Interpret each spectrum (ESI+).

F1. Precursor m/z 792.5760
603.534, 100 (C39H71O4+ (loss of C3H12NO6P));
792.572, 48 (precursor);
734.558, 17;
651.528, 8 (C36H76O7P+ (loss of C6H7NO3));
775.555, 7;
783.575, 6;
184.074, 6;
784.578, 6
Annotation: Lipid: PG 36:2 (C42H79O10P, [M+NH4]+). Sum composition; the individual chains are not resolved. It comes off at 6.2 min.

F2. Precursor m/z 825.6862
825.680, 100 (precursor);
184.072, 21 (C5H15NO4P+);
684.600, 10;
766.561, 3
Annotation: Composition C48H94N2O6P+; not identified further. Class: Sphingolipids. It comes off at 7.6 min.

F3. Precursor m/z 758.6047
339.289, 100 (C21H39O3+);
420.322, 53 (C22H47NO4P+);
184.072, 36 (C5H15NO4P+);
617.585, 32 (C41H77O3+ (loss of C2H8NO4P));
311.259, 8 (C19H35O3+);
322.345, 5 (C22H44N+);
448.353, 5 (C24H51NO4P+);
335.331, 5 (C23H43O+);
462.295, 5 (C23H45NO6P+);
740.591, 4 (C43H83NO6P+ (loss of H2O))
Annotation: Composition C43H85NO7P+; not identified further. Class: Glycerophospholipids. It comes off at 8.2 min.

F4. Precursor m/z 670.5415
670.540, 100 (precursor);
325.273, 71 (C20H37O3+);
385.274, 20 (C25H37O3+);
653.517, 17 (C42H69O5+ (loss of NH3));
635.502, 11 (C42H67O4+ (loss of H2O + NH3));
311.235, 7 (C22H31O+);
293.229, 6
Annotation: [M+NH4]+ of DG 17:1_22:6, C42H68O5 (rule-based lipid annotation). It comes off at 7.3 min.

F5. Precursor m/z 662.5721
339.289, 100 (C21H39O3+);
627.534, 75 (C41H71O4+ (loss of H2O + NH3));
341.305, 39 (C21H41O3+);
645.545, 31 (C41H73O5+ (loss of NH3));
363.290, 30 (C23H39O3+);
289.252, 24 (C20H33O+);
662.570, 22 (precursor);
271.242, 15 (C20H31+);
361.274, 9 (C23H37O3+);
287.237, 6 (C20H31O+)
Annotation: [M+NH4]+ of DG 38:4, C41H72O5 (rule-based lipid annotation). Only the total of carbons and double bonds is known. It comes off at 8.0 min.

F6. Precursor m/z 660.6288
642.619, 100 (C43H80NO2+ (loss of H2O));
262.253, 14 (C18H32N+);
276.269, 14 (C19H34N+);
624.609, 11 (C43H78NO+ (loss of 2 H2O))
Annotation: Likely formula C43H81NO3 ([M+H]+, ion C43H82NO3+). Class: Sphingolipids. It comes off at 8.4 min.

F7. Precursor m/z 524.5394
524.536, 100 (precursor);
268.299, 29 (C18H38N+);
506.530, 23 (C34H68NO+ (loss of H2O));
256.262, 6 (C16H34NO+);
286.312, 5;
240.268, 1 (C16H34N+)
Annotation: Likely formula C34H69NO2 ([M+H]+, ion C34H70NO2+). It comes off at 7.5 min.
Ranked candidates for C34H69NO2 [M+H]+: N-[(2S,3R)-3-hydroxyoctadecan-2-yl]hexadecanamide, CCCCCCCCCCCCCCCC(=O)NC(C)C(O)CCCCCCCCCCCCCCC, p=0.30; not listed, p=0.70

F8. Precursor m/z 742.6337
742.634, 100 (precursor);
707.598, 66 (C47H79O4+ (loss of H2O + NH3));
725.608, 54 (C47H81O5+ (loss of NH3));
419.355, 15;
601.518, 11 (C39H69O4+ (loss of C8H15NO));
393.339, 7 (C28H43N+•);
363.289, 6 (C23H39O3+);
421.362, 5;
660.578, 5;
627.552, 5 (C45H71O+ (loss of C2H13NO4))
Annotation: Fragments are those of a diacylglycerol. Mass fits DG 44:6, C47H80O5, as [M+NH4]+. Only the total of carbons and double bonds is known. It comes off at 8.7 min.

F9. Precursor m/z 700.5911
355.320, 100 (C22H43O3+);
683.559, 71 (C44H75O5+ (loss of NH3));
665.549, 54 (C44H73O4+ (loss of H2O + NH3));
353.305, 21 (C22H41O3+);
365.306, 21 (C23H41O3+);
385.276, 18 (C28H35N+•);
311.242, 13;
377.301, 7;
375.280, 6;
351.285, 6
Annotation: Level 3: DG 19:0_22:6 | C44H74O5 | [M+NH4]+. It comes off at 8.1 min.

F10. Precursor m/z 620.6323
620.632, 100 (precursor);
602.619, 32 (C41H80NO+ (loss of H2O));
266.283, 17 (C18H36N+);
354.372, 7 (C23H48NO+);
284.293, 3 (C18H38NO+)
Annotation: Composition C41H82NO2+; not identified further. Class: Sphingolipids. It comes off at 8.8 min.

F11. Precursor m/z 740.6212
740.614, 100 (precursor);
723.590, 43 (C47H79O5+ (loss of NH3));
705.581, 23 (C47H77O4+ (loss of H2O + NH3));
339.289, 17 (C21H39O3+);
441.338, 10 (C29H45O3+);
367.310, 6;
365.301, 5;
599.511, 4;
391.323, 3;
658.542, 3 (C41H72NO5+ (loss of C6H10))
Annotation: Fragments are those of a diacylglycerol. Mass fits DG 18:1_26:6, C47H78O5, as [M+NH4]+. Double-bond positions are not determined. It comes off at 8.3 min.

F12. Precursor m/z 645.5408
645.545, 100 (precursor);
339.289, 20 (C21H39O3+);
627.534, 19 (C41H71O4+ (loss of H2O));
289.253, 7 (C20H33O+);
553.498, 5 (C38H65O2+ (loss of C3H8O3));
363.291, 3 (C23H39O3+);
271.244, 3;
391.321, 2 (C25H43O3+);
311.260, 1;
571.502, 1
Annotation: Likely formula C41H72O5 ([M+H]+, ion C41H73O5+). Class: Glycerolipids. It comes off at 7.9 min.

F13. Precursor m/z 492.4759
492.480, 100 (precursor);
236.237, 54 (C16H30N+);
264.268, 21 (C18H34N+);
254.249, 9;
474.466, 8 (C32H60NO+ (loss of H2O));
224.232, 6;
252.267, 4 (C17H34N+);
282.281, 4;
462.470, 4
Annotation: Composition C32H62NO2+; not identified further. Class: Sphingolipids. It comes off at 6.2 min.

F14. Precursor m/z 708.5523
708.558, 100 (precursor);
385.274, 44 (C25H37O3+);
363.289, 38 (C23H39O3+);
691.532, 14 (C45H71O5+ (loss of NH3));
673.525, 5;
271.241, 5 (C20H31+);
311.237, 4 (C22H31O+);
293.223, 4;
289.251, 3 (C20H33O+);
387.289, 2 (C25H39O3+)
Annotation: Likely formula C45H70O5 ([M+NH4]+, ion C45H74NO5+). Class: Glycerolipids. It comes off at 7.4 min.

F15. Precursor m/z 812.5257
812.529, 100 (precursor);
671.503, 58 (C45H67O4+ (loss of C2H8NO4P));
627.532, 32 (C41H71O4+ (loss of C6H4NO4P));
385.276, 3
Annotation: phosphatidylethanolamine; PE 42:10; C47H74NO8P; [M+H]+. Only the total of carbons and double bonds is known. It comes off at 5.8 min.

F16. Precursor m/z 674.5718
674.572, 100 (precursor);
327.289, 25 (C20H39O3+);
339.288, 17 (C21H39O3+);
657.541, 15 (C42H73O5+ (loss of NH3));
639.534, 13 (C42H71O4+ (loss of H2O + NH3));
387.287, 5 (C25H39O3+);
325.274, 5 (C20H37O3+);
341.306, 5 (C21H41O3+);
639.562, 4;
656.625, 4
Annotation: [M+NH4]+ of DG 39:5, C42H72O5 (rule-based lipid annotation). Sum composition; the individual chains are not resolved. It comes off at 8.0 min.

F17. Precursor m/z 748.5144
563.505, 100 (C36H67O4+ (loss of C3H8NO6P));
184.073, 69;
496.330, 16 (C28H49O5P+•);
718.536, 9;
746.167, 7;
607.482, 5 (C37H68O4P+ (loss of C2H7NO6))
Annotation: [M+H]+ of PS 33:1, C39H74NO10P (rule-based lipid annotation). It comes off at 5.7 min.

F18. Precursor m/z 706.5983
706.600, 100 (precursor);
355.284, 19 (C21H39O4+);
409.331, 14 (C25H45O4+);
381.300, 14 (C23H41O4+);
629.553, 12 (C41H73O4+ (loss of C2H7NO2));
407.316, 9 (C25H43O4+);
689.575, 9 (C43H77O6+ (loss of NH3));
601.521, 8;
433.332, 8 (C27H45O4+);
59.062, 8
Annotation: Composition C43H80NO6+; not identified further. Class: Glycerolipids. It comes off at 8.7 min.

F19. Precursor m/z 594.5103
594.510, 100 (precursor);
559.474, 65 (C36H63O4+ (loss of H2O + NH3));
271.228, 43 (C19H29N+•);
311.257, 34 (C19H35O3+);
297.241, 21 (C18H33O3+);
337.275, 20 (C21H37O3+);
577.475, 20;
323.253, 17;
325.271, 14;
299.260, 12 (C21H33N+•)
Annotation: Composition C36H68NO5+; not identified further. Class: Glycerolipids. It comes off at 7.0 min.

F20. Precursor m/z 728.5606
728.558, 100 (precursor);
339.289, 32 (C21H39O3+);
390.277, 16;
587.535, 13 (C39H71O3+ (loss of C2H8NO4P));
365.304, 4 (C23H41O3+);
364.259, 3 (C18H39NO4P+);
462.295, 1 (C23H45NO6P+);
710.548, 1 (C41H77NO6P+ (loss of H2O));
292.300, 1 (C20H38N+)
Annotation: Likely formula C41H78NO7P ([M+H]+, ion C41H79NO7P+). Class: Glycerophospholipids. It comes off at 7.2 min.

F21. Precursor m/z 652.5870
617.551, 100 (C40H73O4+ (loss of H2O + NH3));
339.290, 35 (C21H39O3+);
353.307, 33;
652.589, 31 (precursor);
635.560, 9 (C40H75O5+ (loss of NH3));
327.291, 8 (C20H39O3+);
367.321, 6 (C23H43O3+);
365.307, 5 (C23H41O3+)
Annotation: Composition C40H78NO5+; not identified further. Class: Glycerolipids. It comes off at 8.3 min.

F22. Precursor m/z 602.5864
602.586, 100 (precursor);
236.237, 38 (C16H30N+);
584.575, 12 (C40H74NO+ (loss of H2O));
567.524, 8;
254.248, 6 (C16H32NO+);
264.268, 5 (C18H34N+);
224.237, 4 (C15H30N+);
572.576, 2 (C39H74NO+ (loss of CH2O));
328.293, 2;
314.277, 2
Annotation: Composition C40H76NO2+; not identified further. It comes off at 8.0 min.

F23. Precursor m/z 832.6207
184.072, 100 (C5H15NO4P+);
797.667, 67;
789.577, 65 (C47H82O7P+ (loss of C2H5N));
547.472, 36 (C35H63O4+);
773.509, 25;
545.457, 20 (C35H61O4+);
573.489, 18 (C37H65O4+);
561.450, 18;
649.511, 16;
575.501, 15 (C37H67O4+)
Annotation: Precursor ion composition C49H87NO7P+; no structure assigned. It comes off at 8.6 min.

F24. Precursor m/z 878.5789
601.521, 100;
878.578, 18 (precursor);
861.548, 17 (C45H82O13P+ (loss of NH3));
313.274, 4 (C19H37O3+)
Annotation: Composition C45H85NO13P+; not identified further. It comes off at 5.8 min.

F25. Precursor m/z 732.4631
184.073, 100 (C5H15NO4P+);
730.220, 16;
125.000, 10 (C2H6O4P+);
184.962, 7;
496.341, 7;
86.097, 5;
185.167, 5;
184.856, 4
Annotation: Formula only (level 4): ion C41H67NO8P+; adduct uncertain. It comes off at 6.1 min.

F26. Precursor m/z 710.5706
710.570, 100 (precursor);
365.305, 68 (C23H41O3+);
693.545, 23 (C45H73O5+ (loss of NH3));
385.273, 15 (C25H37O3+);
675.529, 10 (C45H71O4+ (loss of H2O + NH3));
311.238, 6 (C22H31O+);
293.227, 6 (C22H29+)
Annotation: Fragments are those of a diacylglycerol. Mass fits DG 20:2_22:6, C45H72O5, as [M+NH4]+. Double-bond positions are not determined. It comes off at 7.7 min.

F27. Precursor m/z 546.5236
546.525, 100 (precursor);
262.254, 40 (C18H32N+);
511.462, 33;
264.269, 17 (C18H34N+);
528.510, 11 (C36H66NO+ (loss of H2O));
315.282, 7;
511.443, 6;
280.260, 6;
301.267, 6;
286.248, 5
Annotation: Composition C36H68NO2+; not identified further. It comes off at 7.0 min.

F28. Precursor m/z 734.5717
734.568, 100 (precursor);
593.550, 55 (C38H73O4+ (loss of C2H8NO4P));
184.073, 15 (C5H15NO4P+);
389.302, 3 (C25H41O3+)
Annotation: Composition C40H81NO8P+; not identified further. Class: Glycerophospholipids. It comes off at 7.5 min.

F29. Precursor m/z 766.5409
766.540, 100 (precursor);
184.073, 15 (C5H15NO4P+);
339.290, 13 (C21H39O3+);
313.273, 12 (C19H37O3+);
749.532, 8 (C43H76NO7P+•);
752.517, 5 (C42H75NO8P+ (loss of CH2));
730.536, 5;
625.516, 4;
577.515, 4 (C37H69O4+ (loss of C6H8NO4P));
731.528, 3
Annotation: Precursor ion composition C43H77NO8P+; no structure assigned. It comes off at 5.6 min.

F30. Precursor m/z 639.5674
604.530, 100 (C38H70NO4+ (loss of H2O + NH3));
639.567, 100 (precursor);
340.292, 35;
341.295, 30 (C23H37N2+);
339.284, 21;
622.541, 18 (C38H72NO5+ (loss of NH3));
342.298, 14;
338.278, 9;
621.607, 7;
367.312, 6
Annotation: Composition C38H75N2O5+; not identified further. Another ion of the same compound would help confirm this. It comes off at 7.8 min.

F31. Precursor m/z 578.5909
578.584, 100 (precursor);
560.576, 29 (C38H74NO+ (loss of H2O));
266.285, 25 (C18H36N+);
312.322, 7;
284.295, 5 (C18H38NO+);
576.651, 2;
268.296, 2;
239.237, 2 (C16H31O+);
576.706, 1;
265.254, 1 (C18H33O+)
Annotation: Composition C38H76NO2+; not identified further. It comes off at 8.1 min.
Ranked candidates for C38H75NO2 [M+H]+: N-[(E,2S,3R)-3-hydroxyoctadec-4-en-2-yl]icosanamide, CCCCCCCCCCCCCC=CC(O)C(C)NC(=O)CCCCCCCCCCCCCCCCCCC, p=0.30; N-[(E,2R)-1-hydroxyoctadec-4-en-2-yl]icosanamide, CCCCCCCCCCCCCC=CCC(CO)NC(=O)CCCCCCCCCCCCCCCCCCC, p=0.05; not listed, p=0.65

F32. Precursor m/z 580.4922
580.494, 100 (precursor);
545.460, 93;
311.258, 71 (C19H35O3+);
309.243, 39 (C19H33O3+);
283.226, 33 (C17H31O3+);
337.275, 29 (C21H37O3+);
563.469, 18 (C35H63O5+ (loss of NH3));
339.290, 14 (C21H39O3+);
281.211, 5 (C17H29O3+)
Annotation: DG 32:3, C35H62O5, [M+NH4]+; diacylglycerol by its class-specific fragments. It comes off at 6.6 min.

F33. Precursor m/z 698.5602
698.554, 100 (precursor);
518.492, 22 (C34H64NO2+ (loss of C6H12O6));
264.268, 18 (C18H34N+);
520.508, 6 (C34H66NO2+ (loss of C6H10O6));
536.503, 5 (C34H66NO3+ (loss of C6H10O5));
506.501, 4;
252.267, 3 (C17H34N+);
282.280, 2 (C18H36NO+);
557.489, 2 (C37H65O3+ (loss of C3H11NO5))
Annotation: hexosylceramide; HexCer 18:1;O2/16:1; C40H75NO8; [M+H]+. It comes off at 6.0 min.

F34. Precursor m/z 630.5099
630.517, 100;
285.243, 51 (C17H33O3+);
309.243, 17 (C19H33O3+);
595.475, 16 (C39H63O4+ (loss of H2O + NH3));
613.481, 16 (C39H65O5+ (loss of NH3));
361.273, 11 (C23H37O3+);
385.272, 9 (C25H37O3+);
311.237, 7 (C22H31O+);
293.229, 4;
287.237, 4 (C20H31O+)
Annotation: Fragments are those of a diacylglycerol. Mass fits DG 36:6, C39H64O5, as [M+NH4]+. Sum composition; the individual chains are not resolved. It comes off at 6.9 min.

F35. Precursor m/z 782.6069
363.288, 100 (C23H39O3+);
420.319, 64;
641.582, 40 (C43H77O3+ (loss of C2H8NO4P));
184.074, 17 (C5H15NO4P+);
723.485, 12;
599.498, 11;
486.305, 8;
603.539, 7;
322.347, 6 (C22H44N+);
271.242, 5 (C20H31+)
Annotation: Composition C45H85NO7P+; not identified further. Class: Glycerophospholipids. It comes off at 8.2 min.

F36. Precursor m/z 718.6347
718.636, 100 (precursor);
683.598, 92 (C45H79O4+ (loss of H2O + NH3));
701.609, 80 (C45H81O5+ (loss of NH3));
339.290, 73 (C21H39O3+);
419.353, 69 (C27H47O3+);
345.315, 14 (C24H41O+);
421.368, 4 (C27H49O3+)
Annotation: Level 3: DG 18:1_24:3 | C45H80O5 | [M+NH4]+. Chain lengths come from the fragments; sn-positions and double-bond positions are open. It comes off at 8.7 min.

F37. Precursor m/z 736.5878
736.583, 100 (precursor);
391.320, 40 (C25H43O3+);
719.563, 18 (C47H75O5+ (loss of NH3));
701.555, 8;
385.271, 8 (C25H37O3+);
311.234, 4;
393.332, 2;
293.230, 2 (C15H33O5+);
427.322, 2 (C28H43O3+)
Annotation: DG 22:3_22:6, C47H74O5, [M+NH4]+; diacylglycerol by its class-specific fragments. Double-bond positions are not determined. It comes off at 7.8 min.

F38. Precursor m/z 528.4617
493.426, 100 (C31H57O4+ (loss of H2O + NH3));
257.211, 35 (C15H29O3+);
528.469, 32;
311.257, 25 (C19H35O3+);
285.244, 24 (C20H31N+•);
283.224, 20;
339.291, 15;
229.181, 11 (C16H23N+•);
511.430, 4;
511.450, 4
Annotation: Composition C31H62NO5+; not identified further. Class: Glycerolipids. It comes off at 6.3 min.

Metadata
Species: Homo sapiens
Sample: material: HuH-7_Lok liver cell line cells; medium: delipidated serum DMEM; genotype: GCKR knockdown (shRNA); treatment: BSA-oleate; strain: HuH-7_Lok; dose: 200 µM oleate for 24 h
Data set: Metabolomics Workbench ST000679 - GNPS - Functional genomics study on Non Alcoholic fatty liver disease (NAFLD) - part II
